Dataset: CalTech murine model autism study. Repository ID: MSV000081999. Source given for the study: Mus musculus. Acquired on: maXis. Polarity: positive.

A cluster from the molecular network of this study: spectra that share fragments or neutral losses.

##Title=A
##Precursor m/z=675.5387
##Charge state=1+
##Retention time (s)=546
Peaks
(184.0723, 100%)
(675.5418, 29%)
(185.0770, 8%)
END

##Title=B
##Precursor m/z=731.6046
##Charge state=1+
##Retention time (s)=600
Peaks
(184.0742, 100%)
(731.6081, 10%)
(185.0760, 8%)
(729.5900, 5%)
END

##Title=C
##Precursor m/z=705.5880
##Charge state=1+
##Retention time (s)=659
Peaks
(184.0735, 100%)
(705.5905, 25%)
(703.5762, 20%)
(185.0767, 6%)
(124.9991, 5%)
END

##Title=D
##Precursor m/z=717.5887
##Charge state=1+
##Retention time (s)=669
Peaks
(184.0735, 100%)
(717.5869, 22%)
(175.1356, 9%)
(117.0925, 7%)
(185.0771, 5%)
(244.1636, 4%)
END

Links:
B = C +C2H2 (26.0166)
B = A +C4H8 (56.0659)
B = D +CH2 (14.0159)

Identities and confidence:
B: [M+H]+ of SM 36:1;O2, C41H83N2O6P (rule-based lipid annotation).
C: SM 34:0;O2, C39H81N2O6P, [M+H]+; sphingomyelin by its class-specific fragments.
A: [M+H]+ of SM 32:1;O2, C37H75N2O6P (rule-based lipid annotation).
D: [M+H]+ of SM 35:1;O2, C40H81N2O6P (rule-based lipid annotation).
